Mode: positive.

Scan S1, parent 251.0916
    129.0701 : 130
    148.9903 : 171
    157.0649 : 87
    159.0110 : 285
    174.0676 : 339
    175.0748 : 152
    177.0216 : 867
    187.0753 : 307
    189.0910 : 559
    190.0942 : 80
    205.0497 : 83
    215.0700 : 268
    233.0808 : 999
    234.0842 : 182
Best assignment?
Likely formula C13H14O5 ([M+H]+, ion C13H15O5+). Elutes at 2.5 min.
Structure candidates for C13H14O5 [M+H]+, most likely first: Citrinin, CC1=C2C(=COC(C)C2C)C(=O)C(C(=O)O)=C1O (6%); Clearanol H, C=C1OC(=O)c2c(O)cc(OC)c(CO)c2C1C (4%); other (90%)
Assigned peaks: 129.0701 C10H9+; 157.0649 C11H9O+ (C2H6O4 lost); 174.0676 C11H10O2+•; 187.0753 C12H11O2+ (CH2O2 + H2O lost); 189.0910 C12H13O2+ (CH2O3 lost); 205.0497 C11H9O4+ (C2H6O lost); 215.0700 C13H11O3+ (2 H2O lost); 233.0808 C13H13O4+ (H2O lost)

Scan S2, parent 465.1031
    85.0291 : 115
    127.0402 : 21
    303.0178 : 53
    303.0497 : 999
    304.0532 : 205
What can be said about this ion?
Hyperoside, C21H20O12, [M+H]+, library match (level 2). SMILES OC1C(O)C(CO)OC(Oc2c(-c3ccc(O)c(O)c3)oc3cc(O)cc(O)c3c2=O)C1O Could also be Isoquercitroside (O=c1c(OC2OC(C(O)CO)C(O)C2O)c(-c2ccc(O)c(O)c2)oc2cc(O)cc(O)c12). Elutes at 2.9 min.
Assigned peaks: 85.0291 C4H5O2+; 303.0497 C15H11O7+

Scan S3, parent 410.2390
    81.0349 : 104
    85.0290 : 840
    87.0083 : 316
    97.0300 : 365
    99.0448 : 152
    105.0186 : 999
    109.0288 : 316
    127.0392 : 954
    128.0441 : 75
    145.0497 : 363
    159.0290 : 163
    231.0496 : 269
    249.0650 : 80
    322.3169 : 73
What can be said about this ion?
Likely formula C18H32O9 ([M+NH4]+, ion C18H36NO9+). Likely class: Fatty Acyls. Elutes at 4.0 min.
Structure candidates for C18H32O9 [M+NH4]+, most likely first: CCCCCCCCCOC1OC(COC(=O)CC(=O)O)C(O)C(O)C1O (in silico) (13%); other (87%)
Assigned peaks: 85.0290 C4H5O2+; 87.0083 C3H3O3+; 99.0448 C5H7O2+; 105.0186 C3H5O4+; 109.0288 C6H5O2+; 127.0392 C6H7O3+; 145.0497 C6H9O4+; 159.0290 C6H7O5+

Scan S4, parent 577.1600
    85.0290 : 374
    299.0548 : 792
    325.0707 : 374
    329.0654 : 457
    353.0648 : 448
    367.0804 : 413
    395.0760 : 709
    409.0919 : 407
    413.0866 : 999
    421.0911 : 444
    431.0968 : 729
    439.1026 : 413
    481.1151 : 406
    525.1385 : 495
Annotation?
No annotation. Elutes at 2.8 min.

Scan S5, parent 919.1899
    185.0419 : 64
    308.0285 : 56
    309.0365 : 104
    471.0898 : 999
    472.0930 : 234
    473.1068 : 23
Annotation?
Composition C42H40NaO22+; not identified further. Elutes at 2.8 min.
Assigned peaks: 185.0419 C6H10NaO5+; 309.0365 C15H10NaO6+

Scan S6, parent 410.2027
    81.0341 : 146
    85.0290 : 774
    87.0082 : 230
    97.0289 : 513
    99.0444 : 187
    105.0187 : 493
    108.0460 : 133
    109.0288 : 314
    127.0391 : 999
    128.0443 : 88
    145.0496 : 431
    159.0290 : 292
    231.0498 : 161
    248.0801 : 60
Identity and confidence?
Likely formula C17H28O10 ([M+NH4]+, ion C17H32NO10+). Elutes at 3.4 min.
Structure candidates for C17H28O10 [M+NH4]+, most likely first: CCCCCCCC(=O)OC1OC(COC(=O)CC(=O)O)C(O)C(O)C1O (in silico) (19%); other (81%)
Assigned peaks: 81.0341 C5H5O+; 85.0290 C4H5O2+; 87.0082 C3H3O3+; 97.0289 C5H5O2+; 99.0444 C5H7O2+; 105.0187 C3H5O4+; 109.0288 C6H5O2+; 127.0391 C6H7O3+; 145.0496 C6H9O4+; 159.0290 C6H7O5+

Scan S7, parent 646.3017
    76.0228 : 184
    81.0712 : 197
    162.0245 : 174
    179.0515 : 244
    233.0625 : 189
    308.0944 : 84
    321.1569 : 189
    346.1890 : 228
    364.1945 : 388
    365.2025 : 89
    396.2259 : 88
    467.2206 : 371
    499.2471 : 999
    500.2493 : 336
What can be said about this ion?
Not annotated. Elutes at 3.6 min.

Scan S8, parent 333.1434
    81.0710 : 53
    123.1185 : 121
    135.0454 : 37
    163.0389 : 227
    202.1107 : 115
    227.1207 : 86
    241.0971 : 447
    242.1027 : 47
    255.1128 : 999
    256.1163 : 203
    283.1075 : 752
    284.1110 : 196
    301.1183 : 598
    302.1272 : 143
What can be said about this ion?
Likely formula C17H20N2O5 ([M+H]+, ion C17H21N2O5+). Elutes at 3.1 min.
Assigned peaks: 81.0710 C6H9+; 163.0389 C9H7O3+; 202.1107 C12H14N2O+•; 241.0971 C14H13N2O2+ (C3H8O3 lost); 255.1128 C15H15N2O2+ (C2H6O3 lost); 283.1075 C16H15N2O3+ (CH6O2 lost); 301.1183 C16H17N2O4+ (CH4O lost); 302.1272 C16H18N2O4+•

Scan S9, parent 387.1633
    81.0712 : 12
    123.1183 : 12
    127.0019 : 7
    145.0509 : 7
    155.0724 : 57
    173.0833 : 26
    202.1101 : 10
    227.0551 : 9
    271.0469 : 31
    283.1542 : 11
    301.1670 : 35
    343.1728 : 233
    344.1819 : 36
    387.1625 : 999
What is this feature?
Likely formula C16H28O9 ([M+Na]+, ion C16H28NaO9+). This ion alone may not settle the call. Elutes at 3.2 min.
Assigned peaks: 283.1542 C15H23O5+; 301.1670 C15H25O6+ (CH3NaO3 lost); 343.1728 C15H28NaO7+ (CO2 lost); 387.1625 C16H28NaO9+ precursor

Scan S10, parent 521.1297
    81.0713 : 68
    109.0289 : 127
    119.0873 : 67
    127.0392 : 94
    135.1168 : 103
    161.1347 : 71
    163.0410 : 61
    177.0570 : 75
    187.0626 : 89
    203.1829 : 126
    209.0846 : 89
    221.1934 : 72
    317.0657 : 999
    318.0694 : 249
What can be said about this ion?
Likely formula C24H24O13 ([M+H]+, ion C24H25O13+). Likely class: Flavonoids. Elutes at 3.1 min.
Assigned peaks: 109.0289 C6H5O2+; 127.0392 C6H7O3+; 135.1168 C10H15+; 317.0657 C16H13O7+

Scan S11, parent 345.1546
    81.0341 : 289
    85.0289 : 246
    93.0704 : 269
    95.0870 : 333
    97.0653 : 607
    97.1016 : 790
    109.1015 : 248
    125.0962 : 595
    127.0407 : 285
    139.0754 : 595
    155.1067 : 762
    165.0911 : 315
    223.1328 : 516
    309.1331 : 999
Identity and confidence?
Composition C16H25O8+; not identified further. Elutes at 3.0 min.
Assigned peaks: 81.0341 C5H5O+; 85.0289 C4H5O2+; 93.0704 C7H9+; 97.0653 C6H9O+; 97.1016 C7H13+; 109.1015 C8H13+; 125.0962 C8H13O+; 139.0754 C8H11O2+; 155.1067 C9H15O2+; 165.0911 C10H13O2+; 223.1328 C13H19O3+; 309.1331 C16H21O6+ (2 H2O lost)

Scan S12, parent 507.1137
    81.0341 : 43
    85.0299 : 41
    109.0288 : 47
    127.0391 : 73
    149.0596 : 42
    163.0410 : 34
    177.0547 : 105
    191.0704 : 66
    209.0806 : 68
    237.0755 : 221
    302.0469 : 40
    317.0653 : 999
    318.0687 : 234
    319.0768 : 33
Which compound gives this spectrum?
Likely formula C23H22O13 ([M+H]+, ion C23H23O13+). Elutes at 3.0 min.
Assigned peaks: 81.0341 C5H5O+; 109.0288 C6H5O2+; 127.0391 C6H7O3+; 149.0596 C9H9O2+; 177.0547 C10H9O3+; 191.0704 C11H11O3+; 209.0806 C11H13O4+; 237.0755 C12H13O5+; 317.0653 C16H13O7+

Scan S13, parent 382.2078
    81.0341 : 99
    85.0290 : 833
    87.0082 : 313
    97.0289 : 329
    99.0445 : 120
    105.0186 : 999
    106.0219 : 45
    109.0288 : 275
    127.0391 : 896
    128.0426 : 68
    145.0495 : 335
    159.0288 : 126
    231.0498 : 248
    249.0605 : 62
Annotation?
Likely formula C16H28O9 ([M+NH4]+, ion C16H32NO9+). Likely class: Fatty Acyls. Elutes at 3.3 min.
Assigned peaks: 81.0341 C5H5O+; 85.0290 C4H5O2+; 87.0082 C3H3O3+; 97.0289 C5H5O2+; 99.0445 C5H7O2+; 105.0186 C3H5O4+; 109.0288 C6H5O2+; 127.0391 C6H7O3+; 145.0495 C6H9O4+; 159.0288 C6H7O5+

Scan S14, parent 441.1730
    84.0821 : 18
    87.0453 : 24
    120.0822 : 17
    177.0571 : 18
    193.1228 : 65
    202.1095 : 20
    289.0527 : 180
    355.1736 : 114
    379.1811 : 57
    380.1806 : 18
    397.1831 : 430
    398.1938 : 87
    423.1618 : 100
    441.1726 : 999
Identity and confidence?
Likely formula C19H30O10 ([M+Na]+, ion C19H30NaO10+). Elutes at 2.7 min.
Structure candidates for C19H30O10 [M+Na]+, most likely first: CC(C)C1=CC(OC2OC(COC(=O)CC(=O)O)C(O)C(O)C2O)C(C)(O)CC1 (9%); C=CC(C)(O)CCC=C(C)COC1OC(COC(=O)CC(=O)O)C(O)C(O)C1O (in silico) (4%); other (87%)
Assigned peaks: 87.0453 C4H7O2+; 193.1228 C12H17O2+; 289.0527 C9H14NaO9+; 355.1736 C16H28NaO7+ (C3H2O3 lost); 397.1831 C18H30NaO8+ (CO2 lost); 423.1618 C19H28NaO9+ (H2O lost); 441.1726 C19H30NaO10+ precursor

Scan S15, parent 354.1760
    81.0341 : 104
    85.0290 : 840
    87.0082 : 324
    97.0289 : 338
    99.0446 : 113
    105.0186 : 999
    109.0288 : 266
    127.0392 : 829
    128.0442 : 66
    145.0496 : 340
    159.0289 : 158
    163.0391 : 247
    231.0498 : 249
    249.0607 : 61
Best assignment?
Likely formula C14H24O9 ([M+NH4]+, ion C14H28NO9+). Likely class: Fatty Acyls. Elutes at 2.6 min.
Structure candidates for C14H24O9 [M+NH4]+, most likely first: CC(C)CCOC1OC(COC(=O)CC(=O)O)C(O)C(O)C1O (in silico) (7%); CCCCCOC1OC(COC(=O)CC(=O)O)C(O)C(O)C1O (in silico) (5%); other (88%)
Assigned peaks: 81.0341 C5H5O+; 85.0290 C4H5O2+; 87.0082 C3H3O3+; 97.0289 C5H5O2+; 99.0446 C5H7O2+; 105.0186 C3H5O4+; 109.0288 C6H5O2+; 127.0392 C6H7O3+; 145.0496 C6H9O4+; 159.0289 C6H7O5+; 163.0391 C9H7O3+

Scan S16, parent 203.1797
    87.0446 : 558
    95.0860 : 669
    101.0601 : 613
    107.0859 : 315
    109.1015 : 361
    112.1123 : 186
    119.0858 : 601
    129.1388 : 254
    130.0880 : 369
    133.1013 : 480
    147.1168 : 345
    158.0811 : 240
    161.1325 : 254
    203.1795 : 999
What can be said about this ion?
Composition C15H23+; not identified further. Elutes at 3.8 min.
Assigned peaks: 95.0860 C7H11+; 107.0859 C8H11+ (C7H12 lost); 109.1015 C8H13+ (C7H10 lost); 119.0858 C9H11+ (C6H12 lost); 133.1013 C10H13+ (C5H10 lost); 147.1168 C11H15+ (C4H8 lost); 161.1325 C12H17+ (C3H6 lost); 203.1795 C15H23+ precursor

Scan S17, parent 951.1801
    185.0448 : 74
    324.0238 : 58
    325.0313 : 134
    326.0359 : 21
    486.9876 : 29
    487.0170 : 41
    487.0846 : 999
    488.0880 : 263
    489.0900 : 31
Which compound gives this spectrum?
Composition C42H40NaO24+; not identified further. Likely class: Flavonoids. Elutes at 2.6 min.
Assigned peaks: 185.0448 C8H9O5+; 325.0313 C15H10NaO7+

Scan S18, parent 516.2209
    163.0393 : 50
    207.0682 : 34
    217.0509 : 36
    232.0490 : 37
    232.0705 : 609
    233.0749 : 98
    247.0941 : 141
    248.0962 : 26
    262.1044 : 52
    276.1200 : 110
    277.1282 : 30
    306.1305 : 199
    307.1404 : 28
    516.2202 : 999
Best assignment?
Likely formula C25H35NO9 ([M+Na]+, ion C25H35NNaO9+). Likely class: Benzene and substituted derivatives. Elutes at 2.8 min.
Structure candidates for C25H35NO9 [M+Na]+, most likely first: COc1cc(C(NCCO)C(CO)Oc2c(OC)cc(C=CCO)cc2OC)cc(OC)c1OC (44%); COc1cc(C(C(CO)Oc2c(OC)cc(C=CCO)cc2OC)N(C)CCO)cc(OC)c1O (in silico) (4%); other (52%)
Assigned peaks: 163.0393 C9H7O3+; 217.0509 C12H9O4+; 232.0705 C11H13NaO4+•; 247.0941 C12H16NaO4+; 277.1282 C12H21O7+; 307.1404 C13H23O8+; 516.2202 C25H35NNaO9+ precursor

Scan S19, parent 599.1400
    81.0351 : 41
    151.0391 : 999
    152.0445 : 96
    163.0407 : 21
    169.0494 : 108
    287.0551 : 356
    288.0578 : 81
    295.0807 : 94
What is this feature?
Composition C29H27O14+; not identified further. Elutes at 3.1 min.
Assigned peaks: 151.0391 C8H7O3+; 169.0494 C8H9O4+; 287.0551 C15H11O6+; 295.0807 C14H15O7+

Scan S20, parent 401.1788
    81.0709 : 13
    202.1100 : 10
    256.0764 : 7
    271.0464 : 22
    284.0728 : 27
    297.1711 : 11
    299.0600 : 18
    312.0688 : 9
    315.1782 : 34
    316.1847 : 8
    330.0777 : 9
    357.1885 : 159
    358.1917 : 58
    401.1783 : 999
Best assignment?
Likely formula C17H30O9 ([M+Na]+, ion C17H30NaO9+). Likely class: Fatty Acyls. This ion alone may not settle the call. Elutes at 3.7 min.
Assigned peaks: 81.0709 C6H9+; 297.1711 C16H25O5+; 315.1782 C14H28NaO6+ (C3H2O3 lost); 357.1885 C16H30NaO7+ (CO2 lost); 401.1783 C17H30NaO9+ precursor

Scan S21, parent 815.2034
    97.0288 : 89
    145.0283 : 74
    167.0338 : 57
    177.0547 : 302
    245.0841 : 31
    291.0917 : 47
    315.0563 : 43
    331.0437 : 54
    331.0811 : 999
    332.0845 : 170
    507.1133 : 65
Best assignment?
COc1cc(-c2cc(=O)c3c(O)cc(OC4OC(C(=O)O)C(O)C(O)C4OC4OC(COC(=O)C=Cc5ccc(O)cc5)C(O)C(O)C4O)cc3o2)cc(OC)c1O or a close isomer (C38H38O20, [M+H]+). Likely class: Flavonoids. Elutes at 3.1 min.
Assigned peaks: 97.0288 C5H5O2+; 145.0283 C9H5O2+; 167.0338 C8H7O4+; 177.0547 C10H9O3+; 291.0917 C8H19O11+; 315.0563 C9H15O12+; 331.0811 C17H15O7+; 507.1133 C23H23O13+

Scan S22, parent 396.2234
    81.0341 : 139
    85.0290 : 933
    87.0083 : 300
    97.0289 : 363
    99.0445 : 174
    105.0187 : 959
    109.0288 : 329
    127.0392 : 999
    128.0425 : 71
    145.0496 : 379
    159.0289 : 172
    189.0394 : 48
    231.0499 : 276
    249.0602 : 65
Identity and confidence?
Likely formula C17H30O9 ([M+NH4]+, ion C17H34NO9+). Likely class: Fatty Acyls. Elutes at 3.7 min.
Structure candidates for C17H30O9 [M+NH4]+, most likely first: CCCCCCCCOC1OC(COC(=O)CC(=O)O)C(O)C(O)C1O (in silico) (17%); other (83%)
Assigned peaks: 81.0341 C5H5O+; 85.0290 C4H5O2+; 87.0083 C3H3O3+; 97.0289 C5H5O2+; 99.0445 C5H7O2+; 105.0187 C3H5O4+; 109.0288 C6H5O2+; 127.0392 C6H7O3+; 145.0496 C6H9O4+; 159.0289 C6H7O5+; 189.0394 C7H9O6+

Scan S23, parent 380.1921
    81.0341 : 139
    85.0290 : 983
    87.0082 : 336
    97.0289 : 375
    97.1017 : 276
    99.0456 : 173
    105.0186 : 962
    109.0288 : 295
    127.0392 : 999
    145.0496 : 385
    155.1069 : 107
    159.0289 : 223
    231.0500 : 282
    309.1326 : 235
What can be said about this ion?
Likely formula C16H26O9 ([M+NH4]+, ion C16H30NO9+). Elutes at 3.0 min.
Assigned peaks: 81.0341 C5H5O+; 85.0290 C4H5O2+; 87.0082 C3H3O3+; 97.0289 C5H5O2+; 97.1017 C7H13+; 105.0186 C3H5O4+; 109.0288 C6H5O2+; 127.0392 C6H7O3+; 145.0496 C6H9O4+; 155.1069 C9H15O2+; 159.0289 C6H7O5+

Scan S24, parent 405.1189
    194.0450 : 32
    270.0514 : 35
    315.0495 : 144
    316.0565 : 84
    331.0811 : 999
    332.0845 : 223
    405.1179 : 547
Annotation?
Likely formula C20H20O9 ([M+H]+, ion C20H21O9+). Likely class: Flavonoids. Elutes at 3.4 min.
Assigned peaks: 315.0495 C16H11O7+ (C4H10O2 lost); 331.0811 C17H15O7+ (C3H6O2 lost); 405.1179 C20H21O9+ precursor

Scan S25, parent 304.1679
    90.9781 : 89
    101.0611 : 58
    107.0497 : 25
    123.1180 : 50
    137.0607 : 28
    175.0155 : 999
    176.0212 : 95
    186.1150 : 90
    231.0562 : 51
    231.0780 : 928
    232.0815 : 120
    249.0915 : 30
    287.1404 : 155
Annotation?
Likely formula C14H23O4P ([M+NH4]+, ion C14H27NO4P+). Elutes at 3.9 min.
Structure candidates for C14H23O4P [M+NH4]+, most likely first: dibutyl phenyl phosphate, CCCCOP(=O)(OCCCC)Oc1ccccc1 (10%); (2,4-ditert-butylphenyl) dihydrogen phosphate, CC(C)(C)c1ccc(OP(=O)(O)O)c(C(C)(C)C)c1 (9%); (3,5-ditert-butylphenyl) dihydrogen phosphate, CC(C)(C)c1cc(OP(=O)(O)O)cc(C(C)(C)C)c1 (5%); other (76%)
Assigned peaks: 123.1180 C9H15+; 175.0155 C6H8O4P+; 231.0780 C10H16O4P+ (C4H11N lost); 287.1404 C14H24O4P+ (NH3 lost)

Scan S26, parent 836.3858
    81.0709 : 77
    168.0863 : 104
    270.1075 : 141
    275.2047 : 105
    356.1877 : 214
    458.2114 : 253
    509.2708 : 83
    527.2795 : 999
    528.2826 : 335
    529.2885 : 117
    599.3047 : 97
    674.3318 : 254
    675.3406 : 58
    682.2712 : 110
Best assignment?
No confident match or formula. Elutes at 3.5 min.

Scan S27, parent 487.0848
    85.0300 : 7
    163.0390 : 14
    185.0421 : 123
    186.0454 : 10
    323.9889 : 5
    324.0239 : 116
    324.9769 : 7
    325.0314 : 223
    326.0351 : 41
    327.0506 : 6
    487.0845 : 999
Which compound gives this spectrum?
Composition C21H20NaO12+; not identified further. Likely class: Flavonoids. Elutes at 2.6 min.
Assigned peaks: 163.0390 C9H7O3+; 185.0421 C6H10NaO5+; 324.0239 C15H9NaO7+•; 325.0314 C15H10NaO7+; 487.0845 C21H20NaO12+ precursor

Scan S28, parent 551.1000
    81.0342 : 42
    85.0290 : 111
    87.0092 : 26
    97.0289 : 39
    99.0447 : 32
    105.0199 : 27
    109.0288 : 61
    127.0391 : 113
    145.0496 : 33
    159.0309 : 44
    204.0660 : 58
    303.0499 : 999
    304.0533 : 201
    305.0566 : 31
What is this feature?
Likely formula C24H22O15 ([M+H]+, ion C24H23O15+). Likely class: Flavonoids. Elutes at 2.6 min.
Assigned peaks: 81.0342 C5H5O+; 85.0290 C4H5O2+; 109.0288 C6H5O2+; 127.0391 C6H7O3+; 303.0499 C15H11O7+

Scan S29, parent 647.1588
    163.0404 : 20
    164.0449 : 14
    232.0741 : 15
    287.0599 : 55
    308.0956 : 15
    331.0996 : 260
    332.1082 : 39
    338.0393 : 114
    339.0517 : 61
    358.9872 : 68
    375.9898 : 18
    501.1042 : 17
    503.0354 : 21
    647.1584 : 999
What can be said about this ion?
isorhamnetin-3-O-rutinoside, COc1cc(-c2oc3cc(O)cc(O)c3c(=O)c2OC2OC(COC3OC(C)C(O)C(O)C3O)C(O)C(O)C2O)ccc1O or a close isomer (C28H32O16, [M+Na]+). Likely class: Flavonoids. Elutes at 2.7 min.
Structure candidates for C28H32O16 [M+Na]+, most likely first: isorhamnetin-3-O-rutinoside, COc1cc(-c2oc3cc(O)cc(O)c3c(=O)c2OC2OC(COC3OC(C)C(O)C(O)C3O)C(O)C(O)C2O)ccc1O (22%); Isorhamnetin 3-O-neohesperidoside, COc1cc(-c2oc3cc(O)cc(O)c3c(=O)c2OC2OC(CO)C(O)C(O)C2OC2OC(C)C(O)C(O)C2O)ccc1O (10%); Tamarixetin 3-robinobioside, COc1ccc(-c2oc3cc(O)cc(O)c3c(=O)c2OC2OC(COC3OC(C)C(O)C(O)C3O)C(O)C(O)C2O)cc1O (8%); 7-O-Methylrutin, COc1cc(O)c2c(=O)c(OC3OC(COC4OC(C)C(O)C(O)C4O)C(O)C(O)C3O)c(-c3ccc(O)c(O)c3)oc2c1 (7%); COc1cc(-c2oc3cc(O)cc(O)c3c(=O)c2OC2OC(CO)C(OC3OC(C)C(O)C(O)C3O)C(O)C2O)ccc1O (3%); other (50%)
Assigned peaks: 163.0404 C9H7O3+; 331.0996 C12H20NaO9+; 338.0393 C16H11NaO7+•; 339.0517 C18H11O7+; 358.9872 C10H8NaO13+; 647.1584 C28H32NaO16+ precursor

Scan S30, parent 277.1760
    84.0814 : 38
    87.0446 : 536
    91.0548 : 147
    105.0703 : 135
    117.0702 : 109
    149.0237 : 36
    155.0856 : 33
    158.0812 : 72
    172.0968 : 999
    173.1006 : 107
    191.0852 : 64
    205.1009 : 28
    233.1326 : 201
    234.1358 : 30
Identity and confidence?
Composition C12H25N2O5+; not identified further. Elutes at 3.8 min.
Assigned peaks: 87.0446 C4H7O2+; 91.0548 C7H7+; 105.0703 C8H9+; 117.0702 C9H9+; 158.0812 C7H12NO3+; 172.0968 C8H14NO3+

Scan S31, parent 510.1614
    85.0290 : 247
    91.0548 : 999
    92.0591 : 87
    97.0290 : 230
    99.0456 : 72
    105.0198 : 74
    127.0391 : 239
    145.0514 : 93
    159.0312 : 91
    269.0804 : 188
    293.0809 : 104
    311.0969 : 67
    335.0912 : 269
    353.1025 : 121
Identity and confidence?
Likely formula C23H24O12 ([M+NH4]+, ion C23H28NO12+). Likely class: Organooxygen compounds. Elutes at 3.3 min.
Assigned peaks: 85.0290 C4H5O2+; 91.0548 C7H7+; 97.0290 C5H5O2+; 127.0391 C6H7O3+; 269.0804 C16H13O4+; 311.0969 C11H19O10+; 335.0912 C20H15O5+; 353.1025 C20H17O6+

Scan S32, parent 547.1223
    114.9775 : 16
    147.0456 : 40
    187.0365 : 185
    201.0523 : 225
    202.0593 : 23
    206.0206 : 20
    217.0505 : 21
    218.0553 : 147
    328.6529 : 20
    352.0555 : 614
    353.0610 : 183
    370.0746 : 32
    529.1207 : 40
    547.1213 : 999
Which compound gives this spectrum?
Likely formula C27H24O11 ([M+Na]+, ion C27H24NaO11+). Elutes at 4.0 min.
Assigned peaks: 187.0365 C9H8NaO3+; 201.0523 C10H10NaO3+; 218.0553 C10H11NaO4+•; 352.0555 C17H13NaO7+•; 547.1213 C27H24NaO11+ precursor

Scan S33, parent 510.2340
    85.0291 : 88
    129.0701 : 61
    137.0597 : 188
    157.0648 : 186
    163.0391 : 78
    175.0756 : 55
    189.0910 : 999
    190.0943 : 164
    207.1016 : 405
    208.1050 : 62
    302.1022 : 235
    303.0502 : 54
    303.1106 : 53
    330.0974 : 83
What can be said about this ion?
Composition C25H36NO10+; not identified further. Elutes at 2.7 min.
Assigned peaks: 85.0291 C4H5O2+; 129.0701 C10H9+; 137.0597 C8H9O2+; 157.0648 C11H9O+; 163.0391 C9H7O3+; 175.0756 C11H11O2+; 189.0910 C12H13O2+; 207.1016 C12H15O3+; 302.1022 C16H16NO5+

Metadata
Organism or sample type: Zea mays
MS platform: Q-Exactive
Study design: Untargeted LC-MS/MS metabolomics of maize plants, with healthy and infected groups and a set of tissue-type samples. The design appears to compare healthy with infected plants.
Method: Q-Exactive LC-MS/MS
Health: healthy
Dataset: 3D-Maize I
Accession: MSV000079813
